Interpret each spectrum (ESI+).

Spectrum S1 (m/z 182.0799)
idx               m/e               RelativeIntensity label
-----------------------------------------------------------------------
1                 91.0546           2
2                 118.0645          2
3                 119.0503          10
4                 123.0426          24                C7H7O2+ (loss of C2H5NO)
5                 136.0753          88                C8H10NO+ (loss of CH2O2)
6                 137.0796          8
7                 138.0559          3
8                 139.0479          2
9                 147.0435          11                C9H7O2+ (loss of H2O + NH3)
10                148.0416          2
11                159.9703          7
12                164.0716          2
13                165.0533          86                C9H9O3+ (loss of NH3)
14                166.0527          7
15                182.0800          100               C9H12NO3+ (precursor)
Tyrosine, C9H11NO3, [M+H]+, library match (level 2). SMILES O=C(O)C(N)Cc1ccc(O)cc1. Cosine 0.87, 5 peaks. Retention time: 0.3 min.

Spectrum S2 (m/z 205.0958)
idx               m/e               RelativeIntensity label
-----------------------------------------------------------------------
1                 118.0652          5                 C8H8N+ (loss of C3H5NO2)
2                 132.0788          3                 C9H10N+ (loss of C2H3NO2)
3                 144.0795          7                 C10H10N+ (loss of CH3NO2)
4                 146.0596          22                C9H8NO+ (loss of C2H5NO)
5                 147.0636          3
6                 159.0885          4
7                 170.0597          2                 C11H8NO+ (loss of H2O + NH3)
8                 188.0690          100               C11H10NO2+ (loss of NH3)
9                 189.0730          8
10                205.0944          29                C11H13N2O2+ (precursor)
[M+H]+ of Tryptophan (C11H12N2O2); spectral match. NC(Cc1c[nH]c2ccccc12)C(=O)O Could also be O=C(O)CNCc1c[nH]c2ccccc12. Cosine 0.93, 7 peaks. Retention time: 1.8 min.

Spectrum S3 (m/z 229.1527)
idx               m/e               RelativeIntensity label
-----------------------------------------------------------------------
1                 86.0970           41                C5H12N+
2                 110.0708          2
3                 115.0531          2
4                 116.0707          80                C5H10NO2+
5                 117.0714          3
6                 118.0884          2
7                 130.0865          2
8                 132.1011          3
9                 155.1143          7
10                156.1275          3
11                182.0858          4
12                183.1116          28                C9H15N2O2+ (loss of C2H6O)
13                183.1492          2
14                185.1646          2
15                206.1217          2
16                211.1030          4
17                219.0272          2
18                229.1532          100               C11H21N2O3+ (precursor)
Ion C11H21N2O3+, likely [M+H]+ of C11H20N2O3; structure open. Confidence 0.93. Retention time: 1.9 min.
Chance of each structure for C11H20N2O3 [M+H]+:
- H-Ile-Pro-OH, CCC(C)C(N)C(=O)N1CCCC1C(=O)O (0.19)
- Leucylproline, CC(C)CC(N)C(=O)N1CCCC1C(=O)O (0.10)
- none of these (0.71)

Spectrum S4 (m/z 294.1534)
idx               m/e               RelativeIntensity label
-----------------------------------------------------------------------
1                 88.0401           12                C3H6NO2+
2                 131.0935          11
3                 144.0678          12
4                 144.1037          16
5                 154.0536          12
6                 162.0641          13
7                 164.1041          16
8                 189.0501          12
9                 192.1012          12                C11H14NO2+
10                210.1118          16                C11H16NO3+ (loss of CH8O4)
11                230.1367          51                C11H20NO4+ (loss of CH2O2 + H2O)
12                248.1501          12                C11H22NO5+ (loss of CH2O2)
13                258.1333          35                C12H20NO5+ (loss of 2 H2O)
14                276.0984          29
15                276.1407          100               C12H22NO6+ (loss of H2O)
16                277.1488          18
17                278.0877          20
18                294.1548          64                C12H24NO7+ (precursor)
The ion is C12H24NO7+. Confidence 0.92. Retention time: 0.4 min.
Chance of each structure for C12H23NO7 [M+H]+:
- CC(C)CC(NC(C=O)C(O)C(O)C(O)CO)C(=O)O (0.12)
- none of these (0.88)

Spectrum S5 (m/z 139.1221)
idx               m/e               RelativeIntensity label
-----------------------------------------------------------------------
1                 84.9590           8
2                 99.0441           7
3                 107.0722          11
4                 111.0377          7
5                 115.0500          11
6                 116.9852          9
7                 122.0244          13
8                 122.0956          100               C8H12N+ (loss of NH3)
9                 123.0998          18
10                123.8463          5
11                124.0517          7
12                139.1219          94                C8H15N2+ (precursor)
The ion is C8H15N2+. May be an in-source fragment. Confidence 0.91. Retention time: 1.9 min.

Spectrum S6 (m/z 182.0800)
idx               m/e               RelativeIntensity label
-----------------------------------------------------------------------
1                 95.0510           2
2                 96.0462           3
3                 99.0022           2
4                 113.9587          2
5                 119.0491          8                 C8H7O+ (loss of CH5NO2)
6                 123.0433          27                C7H7O2+ (loss of C2H5NO)
7                 124.0488          2
8                 131.9707          3
9                 136.0752          97                C8H10NO+ tyrosine immonium
10                137.0788          10
11                139.0498          3
12                141.9574          10
13                147.0435          12                C9H7O2+ (loss of H2O + NH3)
14                155.0256          2
15                159.9682          13
16                165.0540          83                C9H9O3+ (loss of NH3)
17                166.0541          7
18                182.0805          100               C9H12NO3+ (precursor)
Best structure, with high confidence: Tyrosine, NC(Cc1ccc(O)cc1)C(=O)O (C9H11NO3, [M+H]+). Confidence 0.92. Retention time: 0.4 min.
Chance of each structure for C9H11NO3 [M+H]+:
- Tyrosine, NC(Cc1ccc(O)cc1)C(=O)O (0.92)
- none of these (0.08)

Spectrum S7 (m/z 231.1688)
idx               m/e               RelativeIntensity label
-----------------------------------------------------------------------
1                 84.0810           5                 C5H10N+
2                 86.0972           66                C5H12N+
3                 87.0990           4
4                 116.0730          6
5                 120.0790          5                 C8H10N+
6                 132.1031          6
7                 146.0909          4
8                 159.1101          4
9                 168.1268          3
10                171.0579          3
11                183.1200          4
12                184.0801          4
13                184.1130          7
14                185.1643          9                 C10H21N2O+ (loss of CH2O2)
15                197.0679          4
16                202.0213          4
17                223.1120          6
18                231.1682          100               C11H23N2O3+ (precursor)
Ion C11H23N2O3+, likely [M+H]+ of C11H22N2O3; structure open. Confidence 0.91. Retention time: 1.8 min.

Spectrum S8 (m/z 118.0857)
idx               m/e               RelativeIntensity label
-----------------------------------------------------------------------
1                 83.0488           6                 C5H7O+ (loss of H2O + NH3)
2                 85.0300           6
3                 98.9753           7
4                 100.0760          10                C5H10NO+ (loss of H2O)
5                 101.0597          42                C5H9O2+ (loss of NH3)
6                 101.0818          6
7                 115.0211          10
8                 118.0850          100               C5H12NO2+ (precursor)
The ion is C5H12NO2+. Confidence 1.00. Retention time: 0.5 min.

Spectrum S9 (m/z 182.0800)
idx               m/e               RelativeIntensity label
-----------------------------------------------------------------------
1                 91.0552           4                 C7H7+ (loss of C2H5NO3)
2                 97.9687           6
3                 113.9625          2
4                 119.0488          12                C8H7O+ (loss of CH5NO2)
5                 123.0424          21                C7H7O2+ (loss of C2H5NO)
6                 136.0749          100               C8H10NO+ (loss of CH2O2)
7                 137.0774          8
8                 141.9588          14
9                 147.0442          6                 C9H7O2+ (loss of H2O + NH3)
10                148.0387          4
11                155.0272          3
12                159.9662          15
13                165.0536          69                C9H9O3+ (loss of NH3)
14                182.0804          54                C9H12NO3+ (precursor)
C9H11NO3, [M+H]+: Tyrosine or an isomer (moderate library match). NC(Cc1ccc(O)cc1)C(=O)O. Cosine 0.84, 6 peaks. Retention time: 0.4 min.

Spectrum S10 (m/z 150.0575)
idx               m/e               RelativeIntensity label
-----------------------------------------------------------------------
1                 84.0795           1
2                 85.0490           3
3                 87.0264           2                 C4H7S+ (loss of CH5NO2)
4                 102.0555          5                 C4H8NO2+ (loss of CH4S)
5                 104.0521          48                C4H10NS+ (loss of CH2O2)
6                 105.0053          1
7                 105.0566          2
8                 106.0379          1
9                 114.0916          2
10                121.9647          2
11                124.0170          2
12                133.0037          1
13                133.0308          40                C5H9O2S+ (loss of NH3)
14                134.0334          2
15                135.0295          7
16                146.0320          1
17                150.0585          100               C5H12NO2S+ (precursor)
Best structure, with high confidence: Methionine, CSCCC(N)C(=O)O (C5H11NO2S, [M+H]+). Likely class: Carboxylic acids and derivatives. Confidence 0.90. Retention time: 0.4 min.
Chance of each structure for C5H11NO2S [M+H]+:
- Methionine, CSCCC(N)C(=O)O (0.90)
- none of these (0.10)

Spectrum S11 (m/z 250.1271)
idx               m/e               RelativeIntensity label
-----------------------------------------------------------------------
1                 100.0744          4                 C5H10NO+
2                 101.0597          2
3                 112.0749          3                 C6H10NO+
4                 118.0867          5                 C5H12NO2+
5                 130.0869          3                 C6H12NO2+
6                 132.0665          3
7                 136.0611          7
8                 142.0849          6                 C7H12NO2+
9                 150.0908          2                 C9H12NO+
10                154.0857          3                 C8H12NO2+ (loss of C2H8O4)
11                160.0974          3
12                178.0852          3                 C10H12NO2+ (loss of H8O4)
13                196.0949          13                C10H14NO3+ (loss of 3 H2O)
14                214.1079          13                C10H16NO4+ (loss of 2 H2O)
15                232.1167          100               C10H18NO5+ (loss of H2O)
16                233.1194          8
17                250.1265          88                C10H20NO6+ (precursor)
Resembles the [M+H]+ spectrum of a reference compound (CC(CO)NC(C=O)C(O)C(O)C(O)CO, m/z 238.1285); the precursor differs by +C. Formula C10H19NO6, [M+H]+. Treat the relationship as a lead only. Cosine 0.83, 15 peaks. Retention time: 0.3 min.

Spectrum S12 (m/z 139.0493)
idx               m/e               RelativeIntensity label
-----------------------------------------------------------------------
1                 93.0426           5
2                 96.0510           4
3                 100.9909          4
4                 112.0397          13                C5H6NO2+ (loss of HCN)
5                 119.0349          5
6                 120.0421          7
7                 121.0381          40                C6H5N2O+ (loss of H2O)
8                 122.0219          9                 C6H4NO2+ (loss of NH3)
9                 122.0413          4
10                137.0393          4
11                139.0490          100               C6H7N2O2+ (precursor)
Ion C6H7N2O2+, likely [M+H]+ of C6H6N2O2; structure open. Confidence 0.97. Retention time: 0.4 min.
Chance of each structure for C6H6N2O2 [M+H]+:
- 2-aminonicotinic acid, Nc1ncccc1C(=O)O (0.32)
- Urocanic acid, O=C(O)C=Cc1cnc[nH]1 (0.07)
- 1H-1,3-diazepine-5-carboxylic acid, O=C(O)C1=CN=CNC=C1 (0.05)
- 6-aminonicotinic acid, Nc1ccc(C(=O)O)cn1 (0.05)
- 4-aminonicotinic acid, Nc1ccncc1C(=O)O (0.04)
- none of these (0.47)

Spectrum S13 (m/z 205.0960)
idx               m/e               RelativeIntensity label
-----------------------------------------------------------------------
1                 118.0659          9                 C8H8N+ (loss of C3H5NO2)
2                 132.0792          3                 C9H10N+ (loss of C2H3NO2)
3                 142.0647          2
4                 143.0734          2
5                 144.0812          7                 C10H10N+ (loss of CH3NO2)
6                 146.0597          21                C9H8NO+ (loss of C2H5NO)
7                 159.0910          7                 C10H11N2+ (loss of CH2O2)
8                 170.0586          3                 C11H8NO+ (loss of H2O + NH3)
9                 188.0695          100               C11H10NO2+ (loss of NH3)
10                189.0722          12
11                205.0963          28                C11H13N2O2+ (precursor)
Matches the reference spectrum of Tryptophan. Formula C11H12N2O2, ion [M+H]+, structure NC(Cc1c[nH]c2ccccc12)C(=O)O. Ambiguous: O=C(O)CNCc1c[nH]c2ccccc12 fits too. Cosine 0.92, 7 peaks. Retention time: 1.8 min.

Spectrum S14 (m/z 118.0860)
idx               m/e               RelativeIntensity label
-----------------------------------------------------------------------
1                 83.0500           3                 C5H7O+ (loss of H2O + NH3)
2                 100.0757          17                C5H10NO+ (loss of H2O)
3                 101.0598          38                C5H9O2+ (loss of NH3)
4                 102.0629          1
5                 118.0859          100               C5H12NO2+ (precursor)
The ion is C5H12NO2+. Confidence 1.00. Retention time: 0.3 min.

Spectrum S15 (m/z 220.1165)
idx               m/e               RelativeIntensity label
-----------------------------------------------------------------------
1                 84.0835           2
2                 85.0658           2                 C5H9O+
3                 86.0950           1
4                 90.0557           17                C3H8NO2+
5                 98.0239           1                 C4H4NO2+
6                 103.0750          2                 C5H11O2+
7                 115.0569          1
8                 116.0347          2                 C4H6NO3+
9                 124.0734          2
10                140.0783          1
11                142.0851          2                 C7H12NO2+ (loss of C2H6O3)
12                163.0352          1
13                174.1124          2                 C8H16NO3+ (loss of CH2O2)
14                175.1176          1
15                176.1060          2
16                184.0959          8                 C9H14NO3+ (loss of 2 H2O)
17                202.1058          11                C9H16NO4+ (loss of H2O)
18                220.1159          100               C9H18NO5+ (precursor)
Level 3: C9H17NO5 | [M+H]+ | pantothenic acid or isomer | OCC(C)(C)C(O)C(=O)NCCC(=O)O. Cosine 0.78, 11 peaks. Retention time: 1.7 min.

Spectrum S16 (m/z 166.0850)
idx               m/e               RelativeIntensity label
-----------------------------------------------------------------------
1                 84.9620           3
2                 103.0530          3
3                 120.0803          100               C8H10N+ phenylalanine immonium
4                 121.0838          10
5                 123.0436          2
6                 131.0481          5                 C9H7O+ (loss of H2O + NH3)
7                 143.9967          3
8                 149.0589          5                 C9H9O2+ (loss of NH3)
9                 166.0843          89                C9H12NO2+ (precursor)
Best structure, with high confidence: Phenylalanine, NC(Cc1ccccc1)C(=O)O (C9H11NO2, [M+H]+). Confidence 0.92. Retention time: 0.6 min.
Chance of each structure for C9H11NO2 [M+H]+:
- Phenylalanine, NC(Cc1ccccc1)C(=O)O (0.92)
- none of these (0.08)

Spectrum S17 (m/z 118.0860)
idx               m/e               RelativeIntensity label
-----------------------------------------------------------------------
1                 91.0567           3
2                 100.0765          12                C5H10NO+ (loss of H2O)
3                 101.0249          6
4                 101.0588          34                C5H9O2+ (loss of NH3)
5                 109.0439          1
6                 118.0842          100               C5H12NO2+ (precursor)
The ion is C5H12NO2+. Confidence 1.00. Retention time: 0.6 min.

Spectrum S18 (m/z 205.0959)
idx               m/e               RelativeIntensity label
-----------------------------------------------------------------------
1                 118.0650          5                 C8H8N+ (loss of C3H5NO2)
2                 132.0795          4                 C9H10N+ (loss of C2H3NO2)
3                 143.0711          2
4                 144.0808          7                 C10H10N+ (loss of CH3NO2)
5                 146.0594          27                C9H8NO+ (loss of C2H5NO)
6                 159.0908          6                 C10H11N2+ (loss of CH2O2)
7                 170.0588          3                 C11H8NO+ (loss of H2O + NH3)
8                 188.0690          100               C11H10NO2+ (loss of NH3)
9                 189.0728          9
10                205.0956          26                C11H13N2O2+ (precursor)
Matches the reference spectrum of Tryptophan. Formula C11H12N2O2, ion [M+H]+, structure NC(Cc1c[nH]c2ccccc12)C(=O)O. Ambiguous: O=C(O)CNCc1c[nH]c2ccccc12 fits too. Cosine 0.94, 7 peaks. Retention time: 1.8 min.

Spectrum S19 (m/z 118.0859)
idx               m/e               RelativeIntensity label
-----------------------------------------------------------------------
1                 83.0499           3                 C5H7O+ (loss of H2O + NH3)
2                 100.0757          17                C5H10NO+ (loss of H2O)
3                 101.0597          34                C5H9O2+ (loss of NH3)
4                 102.0625          1
5                 118.0855          100               C5H12NO2+ (precursor)
The ion is C5H12NO2+. Confidence 1.00. Retention time: 0.3 min.

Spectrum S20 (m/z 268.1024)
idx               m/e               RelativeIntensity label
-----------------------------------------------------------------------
1                 84.0806           7                 C5H10N+
2                 114.9481          6
3                 119.0321          5
4                 126.0895          9
5                 128.1501          5
6                 130.0880          10
7                 133.0505          6                 C6H5N4+
8                 136.0614          100               C5H6N5+
9                 137.0428          5
10                137.0668          5
11                138.0686          4
12                152.0557          72                C5H6N5O+
13                167.0853          5
14                168.0037          4
15                172.0971          6                 C8H14NO3+ (loss of C2N4O)
16                212.9908          6
17                238.9336          6
18                246.8614          6
Ion C10H14N5O4+, likely [M+H]+ of C10H13N5O4; structure open. Confidence 0.90. Retention time: 1.0 min.
Chance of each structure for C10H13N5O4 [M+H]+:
- Adenosine, Nc1ncnc2c1ncn2C1OC(CO)C(O)C1O (0.07)
- 2-(6-aminopurin-9-yl)-5-(hydroxymethyl)oxolane-2,4-diol, Nc1ncnc2c1ncn2C1(O)CC(O)C(CO)O1 (0.04)
- none of these (0.89)

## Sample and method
Organism: Mus musculus
MS platform: maXis
Preparation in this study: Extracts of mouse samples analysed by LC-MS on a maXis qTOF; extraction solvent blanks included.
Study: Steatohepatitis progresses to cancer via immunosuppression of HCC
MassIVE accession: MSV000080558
